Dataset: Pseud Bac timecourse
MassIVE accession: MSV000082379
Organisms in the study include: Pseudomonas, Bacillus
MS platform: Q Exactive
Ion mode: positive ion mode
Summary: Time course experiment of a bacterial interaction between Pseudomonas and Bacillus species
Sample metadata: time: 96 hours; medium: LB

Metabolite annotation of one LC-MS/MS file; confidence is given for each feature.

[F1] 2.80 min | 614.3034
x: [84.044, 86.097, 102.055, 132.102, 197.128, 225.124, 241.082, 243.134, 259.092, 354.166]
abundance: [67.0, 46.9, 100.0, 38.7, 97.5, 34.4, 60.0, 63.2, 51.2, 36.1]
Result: Ion C27H44N5O11+, likely [M+H]+ of C27H43N5O11; structure open.
Structure candidates for C27H43N5O11 [M+H]+, most likely first: CC(C)CC(NC(=O)C(CCC(=O)O)NC(=O)C(CCC(=O)O)NC(=O)C(CC(C)C)NC(=O)C1CCC(=O)N1)C(=O)O (in silico) 11%; CCC(C)C(NC(=O)C(CCC(=O)O)NC(=O)C(CCC(=O)O)NC(=O)C(NC(=O)C1CCC(=O)N1)C(C)CC)C(=O)O (in silico) 5%; none of these 84%
Peak assignments: 84.044 = C4H6NO+; 86.097 = C5H12N+; 102.055 = C4H8NO2+; 132.102 = C6H14NO2+; 197.128 = C10H17N2O2+; 225.124 = C11H17N2O3+; 241.082 = C10H13N2O5+; 243.134 = C11H19N2O4+; 259.092 = C10H15N2O6+; 354.166 = C16H24N3O6+

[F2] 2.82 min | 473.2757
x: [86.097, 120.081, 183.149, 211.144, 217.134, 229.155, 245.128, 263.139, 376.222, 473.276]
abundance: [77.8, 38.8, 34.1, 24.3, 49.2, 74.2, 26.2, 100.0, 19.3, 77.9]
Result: Ion C25H37N4O5+, likely [M+H]+ of C25H36N4O5; structure open. Class: Polypeptides.
Structure candidates for C25H36N4O5 [M+H]+, most likely first: CCC(C)C(NC(=O)C1CCCN1C(=O)C1CCCN1C(=O)C(N)Cc1ccccc1)C(=O)O (in silico) 8%; CC(C)CC(NC(=O)C1CCCN1C(=O)C1CCCN1C(=O)C(N)Cc1ccccc1)C(=O)O (in silico) 3%; none of these 89%
Peak assignments: 86.097 = C5H12N+; 120.081 = C8H10N+; 183.149 = C10H19N2O+; 211.144 = C11H19N2O2+; 217.134 = C13H17N2O+; 229.155 = C11H21N2O3+; 245.128 = C14H17N2O2+; 263.139 = C14H19N2O3+; 376.222 = C20H30N3O4+; 473.276 = precursor

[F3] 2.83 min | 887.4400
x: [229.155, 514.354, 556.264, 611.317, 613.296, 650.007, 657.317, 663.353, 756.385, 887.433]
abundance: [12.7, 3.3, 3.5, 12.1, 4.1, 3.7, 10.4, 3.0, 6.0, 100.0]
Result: No annotation.

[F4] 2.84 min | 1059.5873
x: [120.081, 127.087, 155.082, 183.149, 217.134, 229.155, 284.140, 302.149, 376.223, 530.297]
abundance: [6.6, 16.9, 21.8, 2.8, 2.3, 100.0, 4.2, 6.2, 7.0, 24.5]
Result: Composition C54H79N10O12+; not identified further.
Structure candidates for C27H39N5O6 [2M+H]+, most likely first: CCC(C)C(NC(=O)C1CCCN1C(=O)C(Cc1ccccc1)NC(=O)C1CCCN1C(=O)CN)C(=O)O 30%; CC(C)CC(NC(=O)C1CCCN1C(=O)C(Cc1ccccc1)NC(=O)C1CCCN1C(=O)CN)C(=O)O 21%; none of these 49%
Peak assignments: 120.081 = C8H10N+; 127.087 = C6H11N2O+; 155.082 = C7H11N2O2+; 229.155 = C11H21N2O3+; 284.140 = C16H18N3O2+; 302.149 = C16H20N3O3+

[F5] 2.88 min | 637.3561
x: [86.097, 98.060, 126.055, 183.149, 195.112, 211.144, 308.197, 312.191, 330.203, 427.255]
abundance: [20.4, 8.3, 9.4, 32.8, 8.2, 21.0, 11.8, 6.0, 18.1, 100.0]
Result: Ion C30H49N6O9+, likely [M+H]+ of C30H48N6O9; structure open.
Structure candidates for C30H48N6O9 [M+H]+, most likely first: CCC(C)C(NC(=O)C1CCCN1C(=O)C1CCCN1C(=O)C(NC(=O)C1CCC(=O)N1)C(C)C)C(=O)NC(C(=O)O)C(C)O (in silico) 7%; CC(C)CC(NC(=O)C1CCCN1C(=O)C1CCCN1C(=O)C(NC(=O)C1CCC(=O)N1)C(C)C)C(=O)NC(C(=O)O)C(C)O (in silico) 7%; none of these 86%
Peak assignments: 86.097 = C5H12N+; 98.060 = C5H8NO+; 126.055 = C6H8NO2+; 183.149 = C10H19N2O+; 195.112 = C10H15N2O2+; 211.144 = C11H19N2O2+; 308.197 = C16H26N3O3+; 312.191 = C15H26N3O4+; 330.203 = C15H28N3O5+; 427.255 = C20H35N4O6+

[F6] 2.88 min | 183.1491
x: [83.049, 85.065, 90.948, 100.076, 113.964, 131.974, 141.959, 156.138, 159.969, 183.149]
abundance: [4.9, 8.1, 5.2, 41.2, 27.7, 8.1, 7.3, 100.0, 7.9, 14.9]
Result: Ion C10H19N2O+, likely [M+H]+ of C10H18N2O; structure open.
Peak assignments: 83.049 = C5H7O+; 85.065 = C5H9O+; 100.076 = C5H10NO+; 156.138 = C9H18NO+; 183.149 = precursor

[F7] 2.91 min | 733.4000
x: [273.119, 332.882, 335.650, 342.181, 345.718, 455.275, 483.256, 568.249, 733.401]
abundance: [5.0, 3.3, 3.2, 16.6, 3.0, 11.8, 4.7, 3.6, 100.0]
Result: Not annotated.

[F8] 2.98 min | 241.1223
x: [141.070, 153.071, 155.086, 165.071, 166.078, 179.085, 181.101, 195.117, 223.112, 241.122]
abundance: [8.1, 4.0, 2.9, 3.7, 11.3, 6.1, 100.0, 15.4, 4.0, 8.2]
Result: Composition C16H17O2+; not identified further.
Peak assignments: 141.070 = C11H9+; 166.078 = C13H10+•; 179.085 = C14H11+; 181.101 = C14H13+; 195.117 = C15H15+; 223.112 = C16H15O+; 241.122 = precursor

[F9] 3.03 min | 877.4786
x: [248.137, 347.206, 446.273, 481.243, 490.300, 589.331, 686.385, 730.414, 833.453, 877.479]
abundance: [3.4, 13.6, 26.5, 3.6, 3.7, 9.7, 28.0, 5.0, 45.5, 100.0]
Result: Ion C43H66N8NaO10+, likely [M+Na]+ of C43H66N8O10; structure open.
Structure candidates for C43H66N8O10 [M+Na]+, most likely first: CC(C)C(NC(=O)C(NC(=O)C1CCCN1C(=O)C(N)C(C)O)C(C)C)C(=O)NC(C(=O)N1CCCC1C(=O)N1CCCC1C(=O)NC(Cc1ccccc1)C(=O)O)C(C)C 48%; none of these 52%

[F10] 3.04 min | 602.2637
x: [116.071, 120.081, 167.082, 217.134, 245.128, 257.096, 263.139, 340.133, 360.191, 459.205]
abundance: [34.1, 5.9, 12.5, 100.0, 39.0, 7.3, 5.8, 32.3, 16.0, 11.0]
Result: Ion C29H40N5O7S+, likely [M+H]+ of C29H39N5O7S; structure open.
Structure candidates for C29H39N5O7S [M+H]+, most likely first: CSCCC(NC(=O)C1CCC(=O)N1)C(=O)N1CCCC1C(=O)NC(Cc1ccccc1)C(=O)N1CCCC1C(=O)O (in silico) 22%; none of these 78%
Peak assignments: 116.071 = C5H10NO2+; 120.081 = C8H10N+; 167.082 = C8H11N2O2+; 217.134 = C13H17N2O+; 245.128 = C14H17N2O2+; 263.139 = C14H19N2O3+; 340.133 = C15H22N3O4S+; 459.205 = C23H31N4O4S+

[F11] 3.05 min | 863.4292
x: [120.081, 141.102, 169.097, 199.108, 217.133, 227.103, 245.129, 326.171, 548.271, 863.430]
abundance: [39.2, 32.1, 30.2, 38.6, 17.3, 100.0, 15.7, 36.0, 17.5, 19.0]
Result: Ion C43H59N8O11+, likely [M+H]+ of C43H58N8O11; structure open.
Peak assignments: 120.081 = C8H10N+; 141.102 = C7H13N2O+; 169.097 = C8H13N2O2+; 199.108 = C9H15N2O3+; 217.133 = C13H17N2O+; 227.103 = C10H15N2O4+; 245.129 = C14H17N2O2+; 326.171 = C15H24N3O5+; 548.271 = C26H38N5O8+; 863.430 = precursor

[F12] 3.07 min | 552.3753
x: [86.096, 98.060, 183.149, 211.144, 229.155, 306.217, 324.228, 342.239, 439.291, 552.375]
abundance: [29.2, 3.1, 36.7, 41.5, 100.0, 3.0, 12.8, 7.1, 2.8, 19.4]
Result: Ion C28H50N5O6+, likely [M+H]+ of C28H49N5O6; structure open. Class: Carboxylic acids and derivatives.
Structure candidates for C28H49N5O6 [M+H]+, most likely first: CC(C)CC(N)C(=O)N1CCCC1C(=O)NC(CC(C)C)C(=O)N1CCCC1C(=O)NC(CC(C)C)C(=O)O 33%; CCC(C)C(N)C(=O)N1CCCC1C(=O)NC(C(=O)N1CCCC1C(=O)NC(C(=O)O)C(C)CC)C(C)CC (in silico) 10%; none of these 57%
Peak assignments: 86.096 = C5H12N+; 183.149 = C10H19N2O+; 211.144 = C11H19N2O2+; 229.155 = C11H21N2O3+; 324.228 = C17H30N3O3+; 342.239 = C17H32N3O4+; 552.375 = precursor

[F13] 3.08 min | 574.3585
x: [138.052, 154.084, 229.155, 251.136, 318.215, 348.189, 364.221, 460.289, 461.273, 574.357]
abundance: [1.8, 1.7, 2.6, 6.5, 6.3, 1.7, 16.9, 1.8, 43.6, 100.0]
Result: Ion C28H49N5NaO6+, likely [M+Na]+ of C28H49N5O6; structure open.
Structure candidates for C28H49N5O6 [M+Na]+, most likely first: CCC(C)C(N)C(=O)N1CCCC1C(=O)NC(C(=O)N1CCCC1C(=O)NC(C(=O)O)C(C)CC)C(C)CC (in silico) 14%; CC(C)CC(N)C(=O)N1CCCC1C(=O)NC(CC(C)C)C(=O)N1CCCC1C(=O)NC(CC(C)C)C(=O)O 7%; none of these 79%
Peak assignments: 138.052 = C5H9NNaO2+; 229.155 = C11H21N2O3+; 251.136 = C11H20N2NaO3+; 318.215 = C16H29N3NaO2+; 460.289 = C22H39N5NaO4+; 461.273 = C22H38N4NaO5+; 574.357 = precursor

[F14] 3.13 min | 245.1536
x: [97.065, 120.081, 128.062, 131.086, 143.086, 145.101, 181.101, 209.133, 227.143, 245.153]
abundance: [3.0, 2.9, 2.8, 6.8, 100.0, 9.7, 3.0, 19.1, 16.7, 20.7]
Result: Composition C16H21O2+; not identified further.
Peak assignments: 131.086 = C10H11+; 143.086 = C11H11+; 145.101 = C11H13+; 209.133 = C16H17+; 227.143 = C16H19O+; 245.153 = precursor

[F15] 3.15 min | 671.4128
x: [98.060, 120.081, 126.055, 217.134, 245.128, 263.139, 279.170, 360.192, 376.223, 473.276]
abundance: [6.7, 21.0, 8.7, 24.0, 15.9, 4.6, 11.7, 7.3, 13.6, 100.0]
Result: Ion C35H55N6O7+, likely [M+H]+ of C35H54N6O7; structure open. Class: Polypeptides.
Structure candidates for C35H54N6O7 [M+H]+, most likely first: CC(C)CC(NC(=O)C(Cc1ccccc1)NC(=O)C1CCCN1C(=O)C1CCCN1C(=O)C(NC(=O)C(N)C(C)C)C(C)C)C(=O)O 47%; CCC(C)C(NC(=O)C(Cc1ccccc1)NC(=O)C1CCCN1C(=O)C1CCCN1C(=O)C(NC(=O)C(N)C(C)C)C(C)C)C(=O)O (in silico) 3%; none of these 50%
Peak assignments: 98.060 = C5H8NO+; 120.081 = C8H10N+; 126.055 = C6H8NO2+; 217.134 = C13H17N2O+; 245.128 = C14H17N2O2+; 263.139 = C14H19N2O3+; 279.170 = C15H23N2O3+; 360.192 = C19H26N3O4+; 376.223 = C20H30N3O4+; 473.276 = C25H37N4O5+

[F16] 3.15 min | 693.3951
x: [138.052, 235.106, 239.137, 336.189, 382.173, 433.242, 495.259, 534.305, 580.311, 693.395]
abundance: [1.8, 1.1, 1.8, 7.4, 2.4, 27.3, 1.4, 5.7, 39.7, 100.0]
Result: Ion C35H54N6NaO7+, likely [M+Na]+ of C35H54N6O7; structure open.
Structure candidates for C35H54N6O7 [M+Na]+, most likely first: CC(C)CC(NC(=O)C(Cc1ccccc1)NC(=O)C1CCCN1C(=O)C1CCCN1C(=O)C(NC(=O)C(N)C(C)C)C(C)C)C(=O)O 45%; CCC(C)C(NC(=O)C(Cc1ccccc1)NC(=O)C1CCCN1C(=O)C1CCCN1C(=O)C(NC(=O)C(N)C(C)C)C(C)C)C(=O)O (in silico) 5%; none of these 50%
Peak assignments: 138.052 = C5H9NNaO2+; 239.137 = C10H20N2NaO3+; 693.395 = precursor

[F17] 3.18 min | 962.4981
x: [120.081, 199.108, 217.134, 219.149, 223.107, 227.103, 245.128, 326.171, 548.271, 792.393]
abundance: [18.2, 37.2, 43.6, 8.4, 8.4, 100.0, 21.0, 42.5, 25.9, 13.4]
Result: Ion C48H68N9O12+, likely [M+H]+ of C48H67N9O12; structure open.
Structure candidates for C48H67N9O12 [M+H]+, most likely first: CC(NC(=O)C(N)C(C)C)C(=O)N1CCCC1C(=O)NC(Cc1ccccc1)C(=O)N1CCCC1C(=O)NC(CCC(=O)O)C(=O)NC(C(=O)NC(Cc1ccccc1)C(=O)NCC(=O)O)C(C)C (in silico) 11%; none of these 89%
Peak assignments: 120.081 = C8H10N+; 199.108 = C9H15N2O3+; 217.134 = C13H17N2O+; 219.149 = C13H19N2O+; 223.107 = C11H15N2O3+; 227.103 = C10H15N2O4+; 245.128 = C14H17N2O2+; 326.171 = C15H24N3O5+

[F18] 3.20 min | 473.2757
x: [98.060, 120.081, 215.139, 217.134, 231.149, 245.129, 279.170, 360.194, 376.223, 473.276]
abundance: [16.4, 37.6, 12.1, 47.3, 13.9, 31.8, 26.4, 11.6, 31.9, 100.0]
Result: Ion C25H37N4O5+, likely [M+H]+ of C25H36N4O5; structure open. Class: Polypeptides.
Structure candidates for C25H36N4O5 [M+H]+, most likely first: CC(C)CC(NC(=O)C(Cc1ccccc1)NC(=O)C1CCCN1C(=O)C1CCCN1)C(=O)O (in silico) 9%; CCC(C)C(NC(=O)C(Cc1ccccc1)NC(=O)C1CCCN1C(=O)C1CCCN1)C(=O)O (in silico) 6%; none of these 85%
Peak assignments: 98.060 = C5H8NO+; 120.081 = C8H10N+; 215.139 = C10H19N2O3+; 217.134 = C13H17N2O+; 231.149 = C14H19N2O+; 245.129 = C14H17N2O2+; 279.170 = C15H23N2O3+; 376.223 = C20H30N3O4+; 473.276 = precursor

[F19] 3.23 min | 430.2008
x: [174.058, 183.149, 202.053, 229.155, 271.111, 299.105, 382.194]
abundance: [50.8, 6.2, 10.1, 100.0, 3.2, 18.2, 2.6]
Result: Ion C19H32N3O6S+, likely [M+H]+ of C19H31N3O6S; structure open.
Peak assignments: 174.058 = C7H12NO2S+; 183.149 = C10H19N2O+; 202.053 = C8H12NO3S+; 229.155 = C11H21N2O3+; 299.105 = C13H19N2O4S+

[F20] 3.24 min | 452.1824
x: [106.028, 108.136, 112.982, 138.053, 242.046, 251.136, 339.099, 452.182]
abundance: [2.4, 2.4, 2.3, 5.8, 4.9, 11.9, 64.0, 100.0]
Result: Ion C19H31N3NaO6S+, likely [M+Na]+ of C19H31N3O6S; structure open.
Peak assignments: 138.053 = C5H9NNaO2+; 242.046 = C8H13NNaO4S+; 251.136 = C11H20N2NaO3+; 339.099 = C13H20N2NaO5S+; 452.182 = precursor

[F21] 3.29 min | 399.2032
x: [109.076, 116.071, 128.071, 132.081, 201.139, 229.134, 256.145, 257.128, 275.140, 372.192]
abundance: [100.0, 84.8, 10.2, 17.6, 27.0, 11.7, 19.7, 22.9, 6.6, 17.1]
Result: Ion C21H27N4O4+, likely [M+H]+ of C21H26N4O4; structure open. Class: Carboxylic acids and derivatives.
Structure candidates for C21H26N4O4 [M+H]+, most likely first: N#CCN1CCCC1C(=O)NC(Cc1ccccc1)C(=O)N1CCCC1C(=O)O (in silico) 17%; none of these 83%
Peak assignments: 109.076 = C6H9N2+; 116.071 = C5H10NO2+; 128.071 = C6H10NO2+; 132.081 = C9H10N+; 201.139 = C13H17N2+; 229.134 = C14H17N2O+; 256.145 = C15H18N3O+; 257.128 = C15H17N2O2+; 275.140 = C15H19N2O3+; 372.192 = C20H26N3O4+

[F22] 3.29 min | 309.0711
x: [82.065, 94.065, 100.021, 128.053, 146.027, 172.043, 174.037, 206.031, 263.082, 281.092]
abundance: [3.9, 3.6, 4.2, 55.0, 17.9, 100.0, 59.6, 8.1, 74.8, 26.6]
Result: Unknown.

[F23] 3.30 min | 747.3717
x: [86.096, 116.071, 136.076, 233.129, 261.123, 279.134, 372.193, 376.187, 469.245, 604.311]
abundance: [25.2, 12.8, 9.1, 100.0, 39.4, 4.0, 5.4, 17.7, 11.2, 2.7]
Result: Ion C39H51N6O9+, likely [M+H]+ of C39H50N6O9; structure open.
Structure candidates for C39H50N6O9 [M+H]+, most likely first: CC(C)CC(NC(=O)C(Cc1ccccc1)NC(=O)C1CCC(=O)N1)C(=O)N1CCCC1C(=O)NC(Cc1ccc(O)cc1)C(=O)N1CCCC1C(=O)O (in silico) 18%; none of these 82%
Peak assignments: 86.096 = C5H12N+; 116.071 = C5H10NO2+; 136.076 = C8H10NO+; 233.129 = C13H17N2O2+; 261.123 = C14H17N2O3+; 372.193 = C20H26N3O4+; 376.187 = C19H26N3O5+

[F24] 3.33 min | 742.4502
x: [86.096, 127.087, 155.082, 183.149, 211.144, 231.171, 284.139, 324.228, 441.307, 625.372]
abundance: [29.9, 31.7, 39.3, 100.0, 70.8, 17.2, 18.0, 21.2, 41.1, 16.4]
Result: Ion C38H60N7O8+, likely [M+H]+ of C38H59N7O8; structure open. Class: Polypeptides.
Structure candidates for C38H59N7O8 [M+H]+, most likely first: CCC(C)C(NC(=O)C(NC(=O)C1CCCN1C(=O)C(Cc1ccccc1)NC(=O)C1CCCN1C(=O)CN)C(C)CC)C(=O)NC(C(=O)O)C(C)C 48%; CCC(C)C(NC(=O)C1CCCN1C(=O)C(Cc1ccccc1)NC(=O)C1CCCN1C(=O)CN)C(=O)NC(CC(C)C)C(=O)NC(C(=O)O)C(C)C 12%; none of these 40%
Peak assignments: 86.096 = C5H12N+; 127.087 = C6H11N2O+; 155.082 = C7H11N2O2+; 183.149 = C10H19N2O+; 211.144 = C11H19N2O2+; 231.171 = C11H23N2O3+; 284.139 = C16H18N3O2+; 324.228 = C17H30N3O3+; 441.307 = C22H41N4O5+

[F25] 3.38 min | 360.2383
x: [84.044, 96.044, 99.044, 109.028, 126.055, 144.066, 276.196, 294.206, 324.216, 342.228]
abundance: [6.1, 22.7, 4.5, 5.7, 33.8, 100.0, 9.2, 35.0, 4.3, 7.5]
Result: Composition C18H34NO6+; not identified further.
Peak assignments: 84.044 = C4H6NO+; 96.044 = C5H6NO+; 99.044 = C5H7O2+; 109.028 = C6H5O2+; 126.055 = C6H8NO2+; 144.066 = C6H10NO3+; 276.196 = C17H26NO2+; 294.206 = C17H28NO3+; 324.216 = C18H30NO4+; 342.228 = C18H32NO5+

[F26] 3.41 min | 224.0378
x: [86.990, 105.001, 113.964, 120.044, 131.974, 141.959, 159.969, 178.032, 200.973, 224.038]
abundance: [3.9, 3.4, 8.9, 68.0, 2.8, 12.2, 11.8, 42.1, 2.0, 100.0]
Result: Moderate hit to Dihydroaeruginoic acid, O=C(O)C1CSC(c2ccccc2O)=N1; C10H9NO3S as [M+H]+. The formula is firmer than the structure.
Peak assignments: 86.990 = C3H3OS+; 105.001 = C3H5O2S+; 120.044 = C7H6NO+; 178.032 = C9H8NOS+; 224.038 = precursor

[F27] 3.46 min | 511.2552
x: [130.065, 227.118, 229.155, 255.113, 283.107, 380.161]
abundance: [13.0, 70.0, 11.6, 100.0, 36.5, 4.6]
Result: Ion C27H35N4O6+, likely [M+H]+ of C27H34N4O6; structure open.
Peak assignments: 130.065 = C9H8N+; 227.118 = C14H15N2O+; 229.155 = C11H21N2O3+; 255.113 = C15H15N2O2+; 283.107 = C16H15N2O3+; 380.161 = C21H22N3O4+

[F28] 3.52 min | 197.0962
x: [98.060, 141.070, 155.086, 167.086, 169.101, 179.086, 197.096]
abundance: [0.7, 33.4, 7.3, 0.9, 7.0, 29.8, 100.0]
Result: Composition C14H13O+; not identified further.
Peak assignments: 141.070 = C11H9+; 155.086 = C12H11+; 169.101 = C13H13+; 179.086 = C14H11+; 197.096 = precursor

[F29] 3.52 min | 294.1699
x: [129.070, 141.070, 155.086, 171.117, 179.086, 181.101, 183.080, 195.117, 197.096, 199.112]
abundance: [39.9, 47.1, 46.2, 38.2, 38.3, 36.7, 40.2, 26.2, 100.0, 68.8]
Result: Ion C16H24NO4+, likely [M+NH4]+ of C16H20O4; structure open.
Peak assignments: 129.070 = C10H9+; 141.070 = C11H9+; 155.086 = C12H11+; 171.117 = C13H15+; 179.086 = C14H11+; 181.101 = C14H13+; 183.080 = C13H11O+; 195.117 = C15H15+; 197.096 = C14H13O+; 199.112 = C14H15O+

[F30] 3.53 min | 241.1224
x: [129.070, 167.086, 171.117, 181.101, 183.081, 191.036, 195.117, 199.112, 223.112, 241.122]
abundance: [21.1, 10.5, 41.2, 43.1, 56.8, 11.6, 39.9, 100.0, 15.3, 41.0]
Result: Composition C16H17O2+; not identified further.
Peak assignments: 129.070 = C10H9+; 167.086 = C13H11+; 171.117 = C13H15+; 181.101 = C14H13+; 183.081 = C13H11O+; 195.117 = C15H15+; 199.112 = C14H15O+; 223.112 = C16H15O+; 241.122 = precursor

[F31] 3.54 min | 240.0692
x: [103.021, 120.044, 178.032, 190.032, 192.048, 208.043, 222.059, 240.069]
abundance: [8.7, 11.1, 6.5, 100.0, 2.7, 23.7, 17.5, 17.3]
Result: Ion C11H14NO3S+, likely [M+H]+ of C11H13NO3S; structure open.
Structure candidates for C11H13NO3S [M+H]+, most likely first: COC(O)C1CSC(c2ccccc2O)=N1 (in silico) 9%; COCC1(O)CSC(c2ccccc2O)=N1 (in silico) 4%; COC1(CO)CSC(c2ccccc2O)=N1 (in silico) 3%; COC1SC(c2ccccc2O)=NC1CO (in silico) 3%; none of these 81%
Peak assignments: 103.021 = C4H7OS+; 120.044 = C7H6NO+; 178.032 = C9H8NOS+; 190.032 = C10H8NOS+; 208.043 = C10H10NO2S+; 222.059 = C11H12NO2S+; 240.069 = precursor

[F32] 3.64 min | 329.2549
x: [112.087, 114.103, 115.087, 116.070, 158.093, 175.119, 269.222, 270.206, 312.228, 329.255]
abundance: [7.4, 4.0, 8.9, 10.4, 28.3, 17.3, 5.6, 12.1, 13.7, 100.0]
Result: C10:0 N-Acyl Arginine, C16H32N4O3, [M+H]+, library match (level 2). SMILES CCCCCCCCCC(=O)NC(CCCN=C(N)N)C(=O)O Regioisomers cannot be ruled out by MS2.
Peak assignments: 112.087 = C5H10N3+; 114.103 = C5H12N3+; 115.087 = C5H11N2O+; 116.070 = C5H10NO2+; 158.093 = C6H12N3O2+ (*C(CCCN=C(N)N)C(=O)O); 175.119 = C6H15N4O2+ (*NC(CCCN=C(N)N)C(=O)O); 269.222 = C15H29N2O2+; 270.206 = C15H28NO3+ (*CCCC(NC(=O)CCCCCCCCC)C(=O)O); 312.228 = C16H30N3O3+; 329.255 = precursor

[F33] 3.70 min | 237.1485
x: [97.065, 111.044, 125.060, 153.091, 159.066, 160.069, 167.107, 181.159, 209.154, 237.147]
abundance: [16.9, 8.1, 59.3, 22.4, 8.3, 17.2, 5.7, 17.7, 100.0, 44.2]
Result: Composition C14H21O3+; not identified further.
Peak assignments: 97.065 = C6H9O+; 111.044 = C6H7O2+; 125.060 = C7H9O2+; 153.091 = C9H13O2+; 167.107 = C10H15O2+; 181.159 = C12H21O+; 209.154 = C13H21O2+; 237.147 = precursor

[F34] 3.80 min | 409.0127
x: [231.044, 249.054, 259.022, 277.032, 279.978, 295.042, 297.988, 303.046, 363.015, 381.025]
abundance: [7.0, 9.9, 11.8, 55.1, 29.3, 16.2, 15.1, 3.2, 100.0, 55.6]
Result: Unassigned.

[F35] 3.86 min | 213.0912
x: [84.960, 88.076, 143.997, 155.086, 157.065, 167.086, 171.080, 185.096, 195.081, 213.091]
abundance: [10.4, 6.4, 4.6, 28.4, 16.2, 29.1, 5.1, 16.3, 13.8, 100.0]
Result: Composition C14H13O2+; not identified further.
Peak assignments: 155.086 = C12H11+; 157.065 = C11H9O+; 167.086 = C13H11+; 171.080 = C12H11O+; 185.096 = C13H13O+; 195.081 = C14H11O+; 213.091 = precursor

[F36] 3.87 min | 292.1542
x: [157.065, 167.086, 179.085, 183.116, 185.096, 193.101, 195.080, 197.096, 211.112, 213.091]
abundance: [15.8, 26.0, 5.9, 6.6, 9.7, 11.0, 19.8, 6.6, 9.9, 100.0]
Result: Ion C16H22NO4+, likely [M+NH4]+ of C16H18O4; structure open.
Peak assignments: 157.065 = C11H9O+; 167.086 = C13H11+; 179.085 = C14H11+; 183.116 = C14H15+; 185.096 = C13H13O+; 193.101 = C15H13+; 195.080 = C14H11O+; 197.096 = C14H13O+; 211.112 = C15H15O+; 213.091 = C14H13O2+

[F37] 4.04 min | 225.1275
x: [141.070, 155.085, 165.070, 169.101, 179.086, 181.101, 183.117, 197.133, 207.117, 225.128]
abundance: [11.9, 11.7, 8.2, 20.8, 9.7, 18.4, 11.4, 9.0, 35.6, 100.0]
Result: Composition C16H17O+; not identified further.
Peak assignments: 141.070 = C11H9+; 155.085 = C12H11+; 165.070 = C13H9+; 169.101 = C13H13+; 179.086 = C14H11+; 181.101 = C14H13+; 183.117 = C14H15+; 197.133 = C15H17+; 207.117 = C16H15+; 225.128 = precursor

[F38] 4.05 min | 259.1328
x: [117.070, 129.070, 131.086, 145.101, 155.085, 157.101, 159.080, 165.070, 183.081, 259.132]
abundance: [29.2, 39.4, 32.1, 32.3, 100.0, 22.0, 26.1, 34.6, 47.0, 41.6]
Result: Composition C16H19O3+; not identified further.
Peak assignments: 117.070 = C9H9+; 129.070 = C10H9+; 131.086 = C10H11+; 145.101 = C11H13+; 155.085 = C12H11+; 157.101 = C12H13+; 159.080 = C11H11O+; 165.070 = C13H9+; 183.081 = C13H11O+; 259.132 = precursor
